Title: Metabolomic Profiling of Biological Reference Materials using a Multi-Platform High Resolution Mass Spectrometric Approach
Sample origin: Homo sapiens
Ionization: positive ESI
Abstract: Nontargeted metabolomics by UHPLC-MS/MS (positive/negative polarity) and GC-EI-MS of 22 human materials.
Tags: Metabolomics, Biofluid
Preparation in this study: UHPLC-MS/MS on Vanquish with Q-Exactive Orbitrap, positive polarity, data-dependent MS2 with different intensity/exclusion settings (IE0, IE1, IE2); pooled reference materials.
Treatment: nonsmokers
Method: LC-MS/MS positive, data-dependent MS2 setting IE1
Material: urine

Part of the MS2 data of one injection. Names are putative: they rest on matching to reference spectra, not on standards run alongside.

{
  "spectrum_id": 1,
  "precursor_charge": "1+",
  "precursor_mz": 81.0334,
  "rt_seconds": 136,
  "peaks": {"81.0335": [100.0, "precursor"], "53.0389": [98.2, "C4H5+ loss of CO"], "79.0542": 54.7}
}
Ion formula C5H5O+; adduct and structure open.

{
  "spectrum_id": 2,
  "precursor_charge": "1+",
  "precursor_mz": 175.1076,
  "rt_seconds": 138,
  "peaks": {"112.0756": [100.0, "C6H10NO+ loss of CH5NO2"], "101.0234": [22.1, "C4H5O3+ loss of C3H10N2"], "158.0447": 10.8, "83.0126": [10.7, "C4H3O2+ loss of C3H12N2O"], "157.0131": 9.7, "88.0393": [9.4, "C3H6NO2+ loss of C4H9NO"], "70.0652": [8.8, "C4H8N+ loss of C3H7NO3"], "71.0685": 8.3, "129.0183": 7.9, "130.0501": [7.8, "C5H8NO3+ loss of C2H7N"], "133.0607": [6.8, "C4H9N2O3+ loss of C3H6"], "175.1068": [6.4, "precursor"], "84.0806": [5.6, "C5H10N+ loss of C2H5NO3"], "70.0289": [4.8, "C3H4NO+ loss of C4H11NO2"], "87.0553": [4.2, "C3H7N2O+ loss of C4H8O2"]}
}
Ion C7H15N2O3+, likely [M+H]+ of C7H14N2O3; structure open. Likely class: Carboxylic acids and derivatives.

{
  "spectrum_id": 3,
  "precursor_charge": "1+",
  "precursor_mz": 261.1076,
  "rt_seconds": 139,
  "peaks": {"243.0974": [100.0, "C10H15N2O5+ loss of H2O"], "132.0655": [88.7, "C5H10NO3+ loss of C5H7NO3"], "84.0443": [18.5, "C4H6NO+ loss of C6H11NO5"], "225.0870": [10.7, "C10H13N2O4+ loss of 2 H2O"], "197.0918": [6.5, "C9H13N2O3+ loss of CH2O2 + H2O"], "86.0599": [6.2, "C4H8NO+ loss of C6H9NO5"]}
}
Ion C10H17N2O6+, likely [M+H]+ of C10H16N2O6; structure open.
Structure candidates for C10H16N2O6 [M+H]+, most likely first: NC(CCC(=O)O)C(=O)N1CC(O)CC1C(=O)O, p=0.49; NC(CCC(=O)O)C(=O)NC(C=O)CCC(=O)O, p=0.09; NC(CCC(=O)O)C(=O)OC1CNC(C(=O)O)C1, p=0.04; NC(CCC(=O)O)C(=O)N1CCC(O)C1C(=O)O (in silico), p=0.03; other, p=0.35

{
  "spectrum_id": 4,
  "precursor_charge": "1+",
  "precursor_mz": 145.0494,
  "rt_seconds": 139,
  "peaks": {"99.0440": [100.0, "C5H7O2+ loss of CH2O2"], "145.0496": [54.4, "precursor"], "127.0388": [38.9, "C6H7O3+ loss of H2O"], "83.0127": 33.8, "71.0492": [28.7, "C4H7O+ loss of C2H2O3"], "85.0283": [22.0, "C4H5O2+ loss of C2H4O2"], "101.0232": [15.5, "C4H5O3+ loss of C2H4O"], "69.0336": [13.7, "C4H5O+ loss of C2H4O3"], "84.9596": 12.1, "57.0337": [10.3, "C3H5O+ loss of C3H4O3"], "81.0335": [10.3, "C5H5O+ loss of CH2O2 + H2O"], "115.0388": [8.3, "C5H7O3+ loss of CH2O"], "71.0129": [7.5, "C3H3O2+ loss of C3H6O2"], "53.0389": [5.9, "C4H5+ loss of C2H4O4"], "85.0840": 5.3, "117.0655": 4.8, "73.0284": [4.6, "C3H5O2+ loss of C3H4O2"], "97.0284": [4.4, "C5H5O2+ loss of CH4O2"], "109.0285": 4.1}
}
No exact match. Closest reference: Monomethyl glutaric acid, COC(=O)CCCC(=O)O ([M+H-H2O]+ 129.0546), shifted by +15.9949 (+O). That gives C6H9O4+. The link is tentative.

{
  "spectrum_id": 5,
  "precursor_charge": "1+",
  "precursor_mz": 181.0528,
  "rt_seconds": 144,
  "peaks": {"69.0336": [100.0, "C4H5O+ loss of C2H8O3S"], "145.0316": [42.9, "C6H9O2S+ loss of 2 H2O"], "163.0421": [36.2, "C6H11O3S+ loss of H2O"], "99.0440": [31.4, "C5H7O2+ loss of CH6O2S"], "115.0211": [24.6, "C5H7OS+ loss of CH6O3"], "87.0440": [21.6, "C4H7O2+ loss of C2H6O2S"], "181.0519": [18.4, "precursor"], "87.0263": [13.9, "C4H7S+ loss of C2H6O4"], "81.0335": [13.6, "C5H5O+ loss of CH8O3S"], "97.0282": [9.7, "C5H5O2+ loss of CH8O2S"], "103.0213": [9.4, "C4H7OS+ loss of C2H6O3"], "127.0211": [8.9, "C6H7OS+ loss of 3 H2O"], "95.0605": 8.4, "82.0412": 7.5, "133.0318": [6.0, "C5H9O2S+ loss of CH4O2"], "61.0109": [5.1, "C2H5S+ loss of C4H8O4"], "74.9899": [4.3, "C2H3OS+ loss of C4H10O3"], "83.0491": [4.1, "C5H7O+ loss of CH6O3S"]}
}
Ion C6H13O4S+, likely [M+H]+ of C6H12O4S; structure open.

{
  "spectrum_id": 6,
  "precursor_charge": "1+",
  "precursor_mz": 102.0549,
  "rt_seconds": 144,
  "peaks": {"102.0549": [100.0, "precursor"], "84.0443": [33.1, "C4H6NO+ loss of H2O"], "60.0446": [23.1, "C2H6NO+ loss of C2H2O"], "56.0498": [15.3, "C3H6N+ loss of CH2O2"], "87.0679": 13.4, "74.0601": [13.4, "C3H8NO+ loss of CO"], "74.0965": 7.9, "72.0444": [6.6, "C3H6NO+ loss of CH2O"], "85.0283": [6.0, "C4H5O2+ loss of NH3"], "58.0654": [5.3, "C3H8N+ loss of CO2"], "57.0450": 3.5, "56.0579": 3.0, "84.0889": 2.9, "74.0680": 2.3, "85.0522": 2.3, "55.0544": 2.2, "74.0237": [2.2, "C2H4NO2+ loss of C2H4"], "55.0419": 2.1, "84.0162": 2.1, "84.0807": 2.0, "57.0337": [1.7, "C3H5O+ loss of CH3NO"], "72.0808": 1.6, "56.0216": 1.5}
}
Ion formula C4H8NO2+; adduct and structure open.

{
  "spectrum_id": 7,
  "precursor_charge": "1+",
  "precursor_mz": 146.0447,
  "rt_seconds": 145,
  "peaks": {"128.0341": [100.0, "C5H6NO3+ loss of H2O"], "100.0392": [42.5, "C4H6NO2+ loss of CH2O2"], "100.0756": 23.8, "82.0287": [20.0, "C4H4NO+ loss of CH2O2 + H2O"], "100.0215": 18.4, "72.0444": [12.9, "C3H6NO+ loss of C2H2O3"], "146.0438": [4.7, "precursor"], "105.0005": 4.5, "56.0497": [4.5, "C3H6N+ loss of C2H2O4"], "55.0181": [4.5, "C3H3O+ loss of C2H5NO3"]}
}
Ion formula C5H8NO4+; adduct and structure open.
Structure candidates for C5H7NO4 [M+H]+, most likely first: 2-iminopentanedioic acid, N=C(CCC(=O)O)C(=O)O, p=0.15; other, p=0.85

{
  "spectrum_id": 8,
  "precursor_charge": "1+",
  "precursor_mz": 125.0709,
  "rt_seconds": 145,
  "peaks": {"125.0709": [100.0, "precursor"], "96.0681": 34.3, "97.0760": [14.8, "C5H9N2+ loss of CO"], "97.0284": 12.9, "79.0179": [10.7, "C5H3O+ loss of CH6N2"], "79.0541": 4.1, "69.0335": [3.9, "C4H5O+ loss of C2H4N2"], "97.0658": 2.8, "107.0491": 1.8, "84.0444": [1.5, "C4H6NO+ loss of C2H3N"], "69.0700": [1.4, "C5H9+ loss of CN2O"]}
}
Ion formula C6H9N2O+; adduct and structure open.

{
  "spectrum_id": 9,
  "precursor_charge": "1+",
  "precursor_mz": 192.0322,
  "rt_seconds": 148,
  "peaks": {"146.0269": [100.0, "C5H8NO2S+ loss of CH2O2"], "88.0392": [24.2, "C3H6NO2+ loss of C3H4O2S"], "192.0323": [14.7, "precursor"], "100.0214": [12.6, "C4H6NS+ loss of C2H4O4"], "105.0004": [9.4, "C3H5O2S+ loss of C3H5NO2"], "174.0872": 7.8, "175.0060": 5.0, "70.0652": 4.9, "86.9898": [4.9, "C3H3OS+ loss of C3H7NO3"]}
}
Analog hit: a known compound | CC(NC(CS)C(=O)O)C(=O)O | [M+H]+ | delta -2.0157 | -H2. That gives C6H9NO4S ([M+H]+). Suggests two fewer hydrogens (one more ring or double bond).

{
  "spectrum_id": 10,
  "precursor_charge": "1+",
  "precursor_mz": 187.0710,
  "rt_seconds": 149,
  "peaks": {"187.0714": [100.0, "precursor"], "169.0606": [73.6, "C7H9N2O3+ loss of H2O"], "141.0657": [41.5, "C6H9N2O2+ loss of CH2O2"], "125.0709": [35.1, "C6H9N2O+ loss of CH2O3"], "70.0651": [18.8, "C4H8N+ loss of C3H3NO4"], "123.0552": [12.5, "C6H7N2O+ loss of CH2O2 + H2O"], "88.0215": 11.4, "97.0759": [10.6, "C5H9N2+ loss of C2H2O4"]}
}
Ion C7H11N2O4+, likely [M+H]+ of C7H10N2O4; structure open.

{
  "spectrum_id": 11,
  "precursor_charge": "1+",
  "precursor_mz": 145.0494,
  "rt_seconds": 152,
  "peaks": {"99.0440": [100.0, "C5H7O2+ loss of CH2O2"], "145.0496": [50.6, "precursor"], "127.0389": [36.8, "C6H7O3+ loss of H2O"], "83.0127": [35.5, "C4H3O2+ loss of C2H6O2"], "71.0491": [28.7, "C4H7O+ loss of C2H2O3"], "99.0996": 28.7, "85.0283": [16.7, "C4H5O2+ loss of C2H4O2"], "101.0233": [13.3, "C4H5O3+ loss of C2H4O"], "81.0335": [10.8, "C5H5O+ loss of CH2O2 + H2O"], "84.9596": 10.4, "57.0338": [9.0, "C3H5O+ loss of C3H4O3"], "69.0336": [8.3, "C4H5O+ loss of C2H4O3"], "115.0389": [7.9, "C5H7O3+ loss of CH2O"], "71.0128": [7.4, "C3H3O2+ loss of C3H6O2"], "55.0182": [5.4, "C3H3O+ loss of C3H6O3"], "53.0389": [4.9, "C4H5+ loss of C2H4O4"], "97.0285": [4.7, "C5H5O2+ loss of CH4O2"], "98.0963": 4.6}
}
Ion formula C6H9O4+; adduct and structure open.

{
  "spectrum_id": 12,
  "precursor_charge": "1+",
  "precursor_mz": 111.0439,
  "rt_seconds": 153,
  "peaks": {"111.0440": [100.0, "precursor"], "83.0491": [97.6, "C5H7O+ loss of CO"], "55.0545": [65.4, "C4H7+ loss of C2O2"], "67.0544": [48.6, "C5H7+ loss of CO2"], "65.0387": [29.1, "C5H5+ loss of CH2O2"], "55.0181": [24.1, "C3H3O+ loss of C3H4O"], "68.9972": [13.9, "C3HO2+ loss of C3H6"], "69.0335": [12.6, "C4H5O+ loss of C2H2O"], "93.0335": [10.7, "C6H5O+ loss of H2O"], "99.0075": 4.1}
}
Ion C6H7O2+, likely [M+H]+ of C6H6O2; structure open.
Structure candidates for C6H6O2 [M+H]+, most likely first: 2-Furanacetaldehyde, O=CCc1ccco1, p=0.31; Hydroquinone, Oc1ccc(O)cc1, p=0.05; Resorcinol, Oc1cccc(O)c1, p=0.04; 2-(furan-3-yl)acetaldehyde, O=CCc1ccoc1, p=0.03; other, p=0.57

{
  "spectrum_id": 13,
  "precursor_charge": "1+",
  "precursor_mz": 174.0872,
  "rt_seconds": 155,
  "peaks": {"114.0549": [100.0, "C5H8NO2+ loss of CH4N2O"], "174.0874": [19.2, "precursor"], "70.0651": [12.3, "C4H8N+ loss of C2H4N2O3"], "128.0707": 4.0}
}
Ion formula C6H12N3O3+; adduct and structure open.
Structure candidates for C6H11N3O3 [M+H]+, most likely first: 2-oxoarginine, N=C(N)NCCCC(=O)C(=O)O, p=0.41; other, p=0.59

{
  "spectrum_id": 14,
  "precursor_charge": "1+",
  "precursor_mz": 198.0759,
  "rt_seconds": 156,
  "peaks": {"198.0759": [100.0, "precursor"], "96.0443": [47.1, "C5H6NO+ loss of C4H6O3"], "103.0389": [31.4, "C4H7O3+ loss of C5H5NO"], "137.0710": 20.1, "152.0818": 6.1, "85.0284": [4.2, "C4H5O2+ loss of C5H7NO2"], "127.0502": 3.6, "57.0337": [2.4, "C3H5O+ loss of C6H7NO3"], "152.0701": [2.0, "C8H10NO2+ loss of CH2O2"]}
}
Ion formula C9H12NO4+; adduct and structure open. May be an in-source fragment.

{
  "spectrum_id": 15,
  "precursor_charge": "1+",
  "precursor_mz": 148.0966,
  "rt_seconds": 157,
  "peaks": {"87.0440": [100.0, "C4H7O2+ loss of C2H7NO"], "148.0967": [73.6, "precursor"], "62.0602": [62.1, "C2H8NO+ loss of C4H6O2"], "102.0913": [15.7, "C5H12NO+ loss of CH2O2"], "84.0807": [8.9, "C5H10N+ loss of CH2O2 + H2O"], "130.0862": [7.0, "C6H12NO2+ loss of H2O"], "58.0654": [6.3, "C3H8N+ loss of C3H6O3"], "74.0236": [5.8, "C2H4NO2+ loss of C4H10O"]}
}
Ion formula C6H14NO3+; adduct and structure open.

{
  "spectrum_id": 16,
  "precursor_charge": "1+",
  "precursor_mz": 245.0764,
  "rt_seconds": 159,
  "peaks": {"209.0555": [100.0, "C9H9N2O4+ loss of 2 H2O"], "191.0450": [64.0, "C9H7N2O3+ loss of 3 H2O"], "125.0345": [59.3, "C5H5N2O2+ loss of C4H8O4"], "155.0450": [52.1, "C6H7N2O3+ loss of C3H6O3"], "179.0451": [31.5, "C8H7N2O3+ loss of CH6O3"], "167.0450": [20.3, "C7H7N2O3+ loss of C2H6O3"], "245.0766": [12.5, "precursor"], "163.0502": [9.4, "C8H7N2O2+ loss of CH6O4"], "70.0652": 7.8, "166.0500": [7.1, "C8H8NO3+ loss of CH5NO3"], "148.0389": [5.2, "C8H6NO2+ loss of CH7NO4"], "120.0442": [4.9, "C7H6NO+ loss of C2H7NO5"], "139.0504": [4.8, "C6H7N2O2+ loss of C3H6O4"], "181.0609": [4.1, "C8H9N2O3+ loss of CH2O2 + H2O"]}
}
[M+H]+, C9H12N2O6, OCC1OC(c2cnc(O)nc2O)C(O)C1O, Pseudouridine [level 2]. Belongs to Nucleosides, nucleotides, and analogues / Nucleoside and nucleotide analogues.

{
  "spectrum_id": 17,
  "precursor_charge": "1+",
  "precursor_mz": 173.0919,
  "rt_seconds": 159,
  "peaks": {"116.0705": [100.0, "C5H10NO2+ loss of C2H3NO"], "173.0920": [26.0, "precursor"], "70.0652": [16.3, "C4H8N+ loss of C3H5NO3"], "127.0865": [7.9, "C6H11N2O+ loss of CH2O2"]}
}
Glycyl-L-proline, NCC(=O)N1CCCC1C(=O)O or a close isomer (C7H12N2O3, [M+H]+). Likely class: Carboxylic acids and derivatives.
Structure candidates for C7H12N2O3 [M+H]+, most likely first: Glycyl-L-proline, NCC(=O)N1CCCC1C(=O)O, p=0.90; other, p=0.10

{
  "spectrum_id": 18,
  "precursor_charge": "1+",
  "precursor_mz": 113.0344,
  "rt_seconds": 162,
  "peaks": {"113.0347": [100.0, "precursor"], "70.0288": [28.6, "C3H4NO+ loss of HNCO"], "96.0080": [18.1, "C4H2NO2+ loss of NH3"], "96.0399": 2.9, "95.0243": [2.6, "C4H3N2O+ loss of H2O"], "67.0544": 1.6, "57.0339": 1.6, "95.0492": 1.3}
}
Level 2: Uracil | C4H4N2O2 | [M+H]+ | c1(=O)[nH]ccc(=O)[nH]1. Class: Organoheterocyclic compounds / Diazines.
